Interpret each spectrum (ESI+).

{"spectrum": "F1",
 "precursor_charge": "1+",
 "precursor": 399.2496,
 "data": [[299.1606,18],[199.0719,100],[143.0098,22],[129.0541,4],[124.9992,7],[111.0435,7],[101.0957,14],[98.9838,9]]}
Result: [M+H]+ of C18H39O7P. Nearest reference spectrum Tri(butoxyethyl)phosphate, CCCCOCCOP(=O)(OCCOCCCC)OCCOCCCC; the fit is partial, so an isomer is as likely. Class: Organic acids and derivatives / Organic phosphoric acids and derivatives. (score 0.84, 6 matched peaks). Observed at 9.6 min.
Annotated peaks: 124.9992 C2H6O4P+; 143.0098 C2H8O5P+; 199.0719 C6H16O5P+; 299.1606 C12H28O6P+

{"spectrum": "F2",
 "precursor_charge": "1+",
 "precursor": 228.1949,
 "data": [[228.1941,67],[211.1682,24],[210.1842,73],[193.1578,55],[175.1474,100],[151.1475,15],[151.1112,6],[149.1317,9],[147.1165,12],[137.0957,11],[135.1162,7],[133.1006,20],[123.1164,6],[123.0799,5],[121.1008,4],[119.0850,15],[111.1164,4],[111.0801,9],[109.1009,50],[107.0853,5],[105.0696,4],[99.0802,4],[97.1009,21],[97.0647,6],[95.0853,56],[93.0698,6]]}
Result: Ion formula C13H26NO2+; adduct and structure open. Class: Fatty Acyls. Confidence 1.00. Observed at 5.9 min.
Annotated peaks: 93.0698 C7H9+; 95.0853 C7H11+; 97.0647 C6H9O+; 97.1009 C7H13+; 99.0802 C6H11O+; 105.0696 C8H9+; 107.0853 C8H11+; 109.1009 C8H13+; 111.0801 C7H11O+; 111.1164 C8H15+; 119.0850 C9H11+; 121.1008 C9H13+; 123.0799 C8H11O+; 123.1164 C9H15+; 133.1006 C10H13+ (C3H13NO2 lost); 135.1162 C10H15+ (C3H11NO2 lost); 147.1165 C11H15+ (C2H11NO2 lost); 149.1317 C11H17+ (C2H9NO2 lost); 151.1112 C10H15O+ (C3H11NO lost); 151.1475 C11H19+ (C2H7NO2 lost); 175.1474 C13H19+ (2 H2O + NH3 lost); 193.1578 C13H21O+ (H2O + NH3 lost); 210.1842 C13H24NO+ (H2O lost); 211.1682 C13H23O2+ (NH3 lost); 228.1941 C13H26NO2+ precursor

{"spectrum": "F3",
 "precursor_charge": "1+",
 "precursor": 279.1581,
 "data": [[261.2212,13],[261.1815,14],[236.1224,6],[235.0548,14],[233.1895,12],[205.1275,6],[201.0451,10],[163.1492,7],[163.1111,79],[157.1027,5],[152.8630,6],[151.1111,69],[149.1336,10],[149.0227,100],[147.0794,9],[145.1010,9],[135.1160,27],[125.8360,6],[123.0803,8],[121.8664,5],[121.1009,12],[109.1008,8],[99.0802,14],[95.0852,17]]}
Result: Likely formula C16H22O4 ([M+H]+, ion C16H23O4+). Confidence 0.95. Observed at 5.3 min.
Annotated peaks: 95.0852 C7H11+; 99.0802 C6H11O+; 109.1008 C8H13+; 121.1009 C9H13+; 123.0803 C8H11O+; 135.1160 C10H15+; 145.1010 C11H13+; 147.0794 C10H11O+; 149.0227 C8H5O3+; 151.1111 C10H15O+; 163.1111 C11H15O+

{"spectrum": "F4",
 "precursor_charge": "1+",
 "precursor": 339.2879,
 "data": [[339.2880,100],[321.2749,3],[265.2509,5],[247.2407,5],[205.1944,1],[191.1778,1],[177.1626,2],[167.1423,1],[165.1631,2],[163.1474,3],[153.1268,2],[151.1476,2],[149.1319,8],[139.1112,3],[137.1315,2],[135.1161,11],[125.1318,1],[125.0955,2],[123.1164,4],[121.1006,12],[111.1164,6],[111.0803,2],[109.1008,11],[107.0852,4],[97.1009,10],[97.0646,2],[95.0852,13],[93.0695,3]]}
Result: Ion formula C21H39O3+; adduct and structure open. Confidence 1.00. Observed at 12.7 min.
Annotated peaks: 93.0695 C7H9+; 95.0852 C7H11+; 97.0646 C6H9O+; 97.1009 C7H13+; 107.0852 C8H11+; 109.1008 C8H13+; 111.0803 C7H11O+; 111.1164 C8H15+; 121.1006 C9H13+; 123.1164 C9H15+; 125.0955 C8H13O+; 125.1318 C9H17+; 135.1161 C10H15+; 137.1315 C10H17+; 139.1112 C9H15O+; 149.1319 C11H17+; 151.1476 C11H19+; 153.1268 C10H17O+; 163.1474 C12H19+; 165.1631 C12H21+; 167.1423 C11H19O+; 177.1626 C13H21+; 191.1778 C14H23+; 205.1944 C15H25+; 247.2407 C18H31+ (C3H8O3 lost); 265.2509 C18H33O+ (C3H6O2 lost); 339.2880 C21H39O3+ precursor

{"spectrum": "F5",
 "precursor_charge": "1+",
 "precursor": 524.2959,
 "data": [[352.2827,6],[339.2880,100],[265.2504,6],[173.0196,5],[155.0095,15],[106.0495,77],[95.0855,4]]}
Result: [M+H]+ of LPS 18:1, C24H46NO9P. Confidence 0.96. Observed at 6.2 min.
Annotated peaks: 95.0855 C7H11+; 106.0495 C3H8NO3+; 155.0095 C3H8O5P+; 173.0196 C3H10O6P+; 265.2504 C18H33O+; 339.2880 C21H39O3+; 352.2827 C21H38NO3+

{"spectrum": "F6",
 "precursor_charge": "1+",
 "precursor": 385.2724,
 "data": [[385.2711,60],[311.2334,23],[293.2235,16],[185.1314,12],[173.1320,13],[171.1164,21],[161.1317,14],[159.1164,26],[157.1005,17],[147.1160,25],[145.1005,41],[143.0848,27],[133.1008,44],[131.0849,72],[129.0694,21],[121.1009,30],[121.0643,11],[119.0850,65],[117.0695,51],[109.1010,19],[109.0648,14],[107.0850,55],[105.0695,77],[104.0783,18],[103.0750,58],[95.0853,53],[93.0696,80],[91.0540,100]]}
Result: Ion formula C25H37O3+; adduct and structure open. Confidence 1.00. Observed at 3.1 min.
Annotated peaks: 91.0540 C7H7+; 93.0696 C7H9+; 95.0853 C7H11+; 103.0750 C5H11O2+; 105.0695 C8H9+; 107.0850 C8H11+; 109.0648 C7H9O+; 109.1010 C8H13+; 117.0695 C9H9+; 119.0850 C9H11+; 121.0643 C8H9O+; 121.1009 C9H13+; 129.0694 C10H9+; 131.0849 C10H11+; 133.1008 C10H13+; 143.0848 C11H11+; 145.1005 C11H13+; 147.1160 C11H15+; 157.1005 C12H13+; 159.1164 C12H15+; 161.1317 C12H17+; 171.1164 C13H15+; 173.1320 C13H17+; 185.1314 C14H17+; 385.2711 C25H37O3+ precursor

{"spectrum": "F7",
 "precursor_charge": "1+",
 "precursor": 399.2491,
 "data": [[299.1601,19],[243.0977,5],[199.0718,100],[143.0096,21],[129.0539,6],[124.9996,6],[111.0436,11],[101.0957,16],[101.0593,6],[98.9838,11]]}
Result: [M+H]+ of C18H39O7P. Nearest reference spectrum Tri(butoxyethyl)phosphate, CCCCOCCOP(=O)(OCCOCCCC)OCCOCCCC; the fit is partial, so an isomer is as likely. Belongs to Organic acids and derivatives > Organic phosphoric acids and derivatives. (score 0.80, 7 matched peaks). Observed at 5.5 min.
Annotated peaks: 98.9838 H4O4P+; 101.0957 C6H13O+; 124.9996 C2H6O4P+; 143.0096 C2H8O5P+; 199.0718 C6H16O5P+; 243.0977 C8H20O6P+; 299.1601 C12H28O6P+

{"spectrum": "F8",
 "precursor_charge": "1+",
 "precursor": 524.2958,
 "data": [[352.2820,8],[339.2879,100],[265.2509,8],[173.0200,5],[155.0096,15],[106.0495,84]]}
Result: [M+H]+ of LPS 18:1, C24H46NO9P. Confidence 0.96. Observed at 9.8 min.
Annotated peaks: 106.0495 C3H8NO3+; 155.0096 C3H8O5P+; 173.0200 C3H10O6P+; 265.2509 C18H33O+; 339.2879 C21H39O3+; 352.2820 C21H38NO3+

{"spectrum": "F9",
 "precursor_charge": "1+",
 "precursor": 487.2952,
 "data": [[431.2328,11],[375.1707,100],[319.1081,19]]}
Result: Likely formula C29H43O4P ([M+H]+, ion C29H44O4P+). Class: Organic phosphoric acids and derivatives. Confidence 0.93. Observed at 11.0 min.
Chance of each structure for C29H43O4P [M+H]+: CC(C)(C)c1cc2c(c(C(C)(C)C)c1)OP(=O)(O)Oc1c(cc(C(C)(C)C)cc1C(C)(C)C)C2 0.52; CC(C)(C)c1ccc2c(C(C)(C)C)c1Cc1c(C(C)(C)C)ccc(c1C(C)(C)C)OP(=O)(O)O2 0.04; COP1(=O)Oc2c(cc(C(C)(C)C)cc2C(C)(C)C)-c2cc(C(C)(C)C)cc(C(C)(C)C)c2O1 0.04; CC(C)(C)c1cc2c(c(C(C)(C)C)c1)Cc1c(cc(C(C)(C)C)cc1C(C)(C)C)OP(=O)(O)O2 0.04; none of these 0.36
Annotated peaks: 319.1081 C17H20O4P+; 375.1707 C21H28O4P+; 431.2328 C25H36O4P+ (C4H8 lost)

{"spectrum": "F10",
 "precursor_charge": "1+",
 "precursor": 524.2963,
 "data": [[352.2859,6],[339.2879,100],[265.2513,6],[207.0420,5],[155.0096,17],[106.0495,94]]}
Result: [M+H]+ of LPS 18:1, C24H46NO9P. Confidence 0.94. Observed at 0.8 min.
Annotated peaks: 106.0495 C3H8NO3+; 155.0096 C3H8O5P+; 207.0420 C7H12O5P+; 265.2513 C18H33O+; 339.2879 C21H39O3+

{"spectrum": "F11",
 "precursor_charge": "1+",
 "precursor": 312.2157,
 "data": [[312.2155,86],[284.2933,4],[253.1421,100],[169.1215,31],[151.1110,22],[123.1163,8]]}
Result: Ion formula C17H30NO4+; adduct and structure open. Class: Fatty Acyls. Confidence 0.98. Observed at 4.6 min.
Annotated peaks: 123.1163 C9H15+; 151.1110 C10H15O+; 169.1215 C10H17O2+; 253.1421 C14H21O4+ (C3H9N lost); 312.2155 C17H30NO4+ precursor

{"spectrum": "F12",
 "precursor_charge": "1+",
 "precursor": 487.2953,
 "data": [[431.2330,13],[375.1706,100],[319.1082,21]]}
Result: Likely formula C29H43O4P ([M+H]+, ion C29H44O4P+). Class: Organic phosphoric acids and derivatives. Confidence 0.94. Observed at 10.0 min.
Chance of each structure for C29H43O4P [M+H]+: CC(C)(C)c1cc2c(c(C(C)(C)C)c1)OP(=O)(O)Oc1c(cc(C(C)(C)C)cc1C(C)(C)C)C2 0.52; CC(C)(C)c1ccc2c(C(C)(C)C)c1Cc1c(C(C)(C)C)ccc(c1C(C)(C)C)OP(=O)(O)O2 0.04; COP1(=O)Oc2c(cc(C(C)(C)C)cc2C(C)(C)C)-c2cc(C(C)(C)C)cc(C(C)(C)C)c2O1 0.04; CC(C)(C)c1cc2c(c(C(C)(C)C)c1)Cc1c(cc(C(C)(C)C)cc1C(C)(C)C)OP(=O)(O)O2 0.04; none of these 0.36
Annotated peaks: 319.1082 C17H20O4P+; 375.1706 C21H28O4P+; 431.2330 C25H36O4P+ (C4H8 lost)

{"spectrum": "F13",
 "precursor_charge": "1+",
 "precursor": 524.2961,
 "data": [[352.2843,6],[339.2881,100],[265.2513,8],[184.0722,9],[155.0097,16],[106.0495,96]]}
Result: [M+H]+ of LPS 18:1, C24H46NO9P. Confidence 0.95. Observed at 8.3 min.
Annotated peaks: 106.0495 C3H8NO3+; 155.0097 C3H8O5P+; 184.0722 C5H15NO4P+; 265.2513 C18H33O+; 339.2881 C21H39O3+; 352.2843 C21H38NO3+

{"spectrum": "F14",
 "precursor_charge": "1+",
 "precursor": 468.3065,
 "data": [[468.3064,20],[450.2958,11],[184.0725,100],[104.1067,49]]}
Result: Lipid: LPC 14:0 (C22H46NO7P, [M+H]+). Observed at 11.4 min.
Annotated peaks: 104.1067 C5H14NO+; 184.0725 C5H15NO4P+; 450.2958 C22H45NO6P+ (H2O lost); 468.3064 C22H47NO7P+ precursor

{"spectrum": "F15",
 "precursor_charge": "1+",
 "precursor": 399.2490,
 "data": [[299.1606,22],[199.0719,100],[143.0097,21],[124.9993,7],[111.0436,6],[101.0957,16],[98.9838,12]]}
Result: Formula C18H39O7P, ion [M+H]+. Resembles Tri(butoxyethyl)phosphate (CCCCOCCOP(=O)(OCCOCCCC)OCCOCCCC) but not peak for peak; possibly an isomer. Class: Organic phosphoric acids and derivatives. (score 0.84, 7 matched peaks). Observed at 10.8 min.
Annotated peaks: 98.9838 H4O4P+; 101.0957 C6H13O+; 124.9993 C2H6O4P+; 143.0097 C2H8O5P+; 199.0719 C6H16O5P+; 299.1606 C12H28O6P+

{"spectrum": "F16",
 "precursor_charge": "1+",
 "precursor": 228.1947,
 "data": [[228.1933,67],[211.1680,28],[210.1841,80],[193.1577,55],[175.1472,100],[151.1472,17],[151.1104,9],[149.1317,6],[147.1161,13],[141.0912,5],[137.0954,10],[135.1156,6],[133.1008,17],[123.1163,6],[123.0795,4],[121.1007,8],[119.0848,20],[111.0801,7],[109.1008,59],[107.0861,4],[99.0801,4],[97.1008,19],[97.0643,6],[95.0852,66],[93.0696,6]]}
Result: Ion formula C13H26NO2+; adduct and structure open. Class: Fatty Acyls. Confidence 1.00. Observed at 4.9 min.
Annotated peaks: 93.0696 C7H9+; 95.0852 C7H11+; 97.0643 C6H9O+; 97.1008 C7H13+; 99.0801 C6H11O+; 109.1008 C8H13+; 111.0801 C7H11O+; 119.0848 C9H11+; 121.1007 C9H13+; 123.0795 C8H11O+; 123.1163 C9H15+; 133.1008 C10H13+ (C3H13NO2 lost); 135.1156 C10H15+ (C3H11NO2 lost); 141.0912 C8H13O2+ (C5H13N lost); 147.1161 C11H15+ (C2H11NO2 lost); 149.1317 C11H17+ (C2H9NO2 lost); 151.1104 C10H15O+ (C3H11NO lost); 151.1472 C11H19+ (C2H7NO2 lost); 175.1472 C13H19+ (2 H2O + NH3 lost); 193.1577 C13H21O+ (H2O + NH3 lost); 210.1841 C13H24NO+ (H2O lost); 211.1680 C13H23O2+ (NH3 lost); 228.1933 C13H26NO2+ precursor

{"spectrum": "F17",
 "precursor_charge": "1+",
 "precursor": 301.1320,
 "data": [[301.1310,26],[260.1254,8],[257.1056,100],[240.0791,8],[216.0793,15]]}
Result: Level 4: C20H16N2O | [M+H]+. Observed at 0.2 min.
Annotated peaks: 216.0793 C16H10N+ (C4H7NO lost); 240.0791 C18H10N+ (C2H7NO lost); 257.1056 C18H13N2+ (C2H4O lost); 301.1310 C20H17N2O+ precursor

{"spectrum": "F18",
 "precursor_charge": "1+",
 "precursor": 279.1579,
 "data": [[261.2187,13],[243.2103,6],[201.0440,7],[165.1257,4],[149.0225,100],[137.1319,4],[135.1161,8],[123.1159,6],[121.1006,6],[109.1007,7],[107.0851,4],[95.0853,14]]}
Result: Likely formula C16H22O4 ([M+H]+, ion C16H23O4+). Class: Benzene and substituted derivatives. Confidence 0.99. Observed at 11.0 min.
Chance of each structure for C16H22O4 [M+H]+: Dibutyl phthalate, CCCCOC(=O)c1ccccc1C(=O)OCCCC 0.30; Diisobutyl phthalate, CC(C)COC(=O)c1ccccc1C(=O)OCC(C)C 0.05; none of these 0.65
Annotated peaks: 95.0853 C7H11+; 107.0851 C8H11+; 109.1007 C8H13+; 121.1006 C9H13+; 123.1159 C9H15+; 135.1161 C10H15+; 137.1319 C10H17+; 149.0225 C8H5O3+

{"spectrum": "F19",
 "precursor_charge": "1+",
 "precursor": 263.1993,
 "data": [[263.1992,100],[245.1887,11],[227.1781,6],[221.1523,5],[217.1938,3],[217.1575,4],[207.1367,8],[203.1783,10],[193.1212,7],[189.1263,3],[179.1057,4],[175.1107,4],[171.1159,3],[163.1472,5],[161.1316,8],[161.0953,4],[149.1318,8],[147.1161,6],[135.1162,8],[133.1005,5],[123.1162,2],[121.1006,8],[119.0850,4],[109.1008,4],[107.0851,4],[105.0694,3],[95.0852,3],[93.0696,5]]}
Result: Ion formula C17H27O2+; adduct and structure open. Confidence 1.00. Observed at 6.6 min.
Annotated peaks: 93.0696 C7H9+; 95.0852 C7H11+; 105.0694 C8H9+; 107.0851 C8H11+; 109.1008 C8H13+; 119.0850 C9H11+; 121.1006 C9H13+; 123.1162 C9H15+; 133.1005 C10H13+; 135.1162 C10H15+; 147.1161 C11H15+; 149.1318 C11H17+; 161.0953 C11H13O+; 161.1316 C12H17+; 163.1472 C12H19+; 175.1107 C12H15O+ (C5H12O lost); 179.1057 C11H15O2+ (C6H12 lost); 189.1263 C13H17O+ (C4H10O lost); 193.1212 C12H17O2+ (C5H10 lost); 203.1783 C15H23+ (C2H4O2 lost); 207.1367 C13H19O2+ (C4H8 lost); 217.1575 C15H21O+ (C2H6O lost); 217.1938 C16H25+ (CH2O2 lost); 221.1523 C14H21O2+ (C3H6 lost); 227.1781 C17H23+ (2 H2O lost); 245.1887 C17H25O+ (H2O lost); 263.1992 C17H27O2+ precursor

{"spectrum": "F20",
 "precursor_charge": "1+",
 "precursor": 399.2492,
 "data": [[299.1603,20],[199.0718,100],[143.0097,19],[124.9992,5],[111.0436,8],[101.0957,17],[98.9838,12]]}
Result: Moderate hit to Tri(butoxyethyl)phosphate, CCCCOCCOP(=O)(OCCOCCCC)OCCOCCCC; C18H39O7P as [M+H]+. The formula is firmer than the structure. Compound class: Organic acids and derivatives > Organic phosphoric acids and derivatives. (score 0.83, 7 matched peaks). Observed at 8.6 min.
Annotated peaks: 98.9838 H4O4P+; 101.0957 C6H13O+; 124.9992 C2H6O4P+; 143.0097 C2H8O5P+; 199.0718 C6H16O5P+; 299.1603 C12H28O6P+

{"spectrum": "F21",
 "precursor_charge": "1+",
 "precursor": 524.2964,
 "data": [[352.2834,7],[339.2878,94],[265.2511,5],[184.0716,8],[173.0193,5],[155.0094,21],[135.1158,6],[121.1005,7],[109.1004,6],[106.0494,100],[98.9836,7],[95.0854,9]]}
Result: [M+H]+ of LPS 18:1, C24H46NO9P. Confidence 0.94. Observed at 11.1 min.
Annotated peaks: 95.0854 C7H11+; 98.9836 H4O4P+; 106.0494 C3H8NO3+; 109.1004 C8H13+; 121.1005 C9H13+; 135.1158 C10H15+; 155.0094 C3H8O5P+; 173.0193 C3H10O6P+; 184.0716 C5H15NO4P+; 265.2511 C18H33O+; 339.2878 C21H39O3+; 352.2834 C21H38NO3+

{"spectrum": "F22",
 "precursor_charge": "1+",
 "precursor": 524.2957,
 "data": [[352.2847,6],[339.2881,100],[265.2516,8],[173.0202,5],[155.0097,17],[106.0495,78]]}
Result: [M+H]+ of LPS 18:1, C24H46NO9P. Confidence 0.95. Observed at 5.1 min.
Annotated peaks: 106.0495 C3H8NO3+; 155.0097 C3H8O5P+; 173.0202 C3H10O6P+; 265.2516 C18H33O+; 339.2881 C21H39O3+; 352.2847 C21H38NO3+

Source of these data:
Organism or sample type: Mus musculus
Instrument: LTQ Orbitrap Velos Pro
Preparation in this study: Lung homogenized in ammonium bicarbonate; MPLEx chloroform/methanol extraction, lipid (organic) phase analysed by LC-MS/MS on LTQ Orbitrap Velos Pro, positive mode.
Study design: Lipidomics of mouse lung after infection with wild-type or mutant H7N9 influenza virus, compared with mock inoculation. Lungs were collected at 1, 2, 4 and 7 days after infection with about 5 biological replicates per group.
Sample: time: 2 days; method: lipidomics LC-MS/MS positive mode, LTQ Orbitrap Velos Pro; material: lung
Data set: Mouse lung lipidomics response to a wild type infectious clone of H7N9 Influenza virus and mutants
Repository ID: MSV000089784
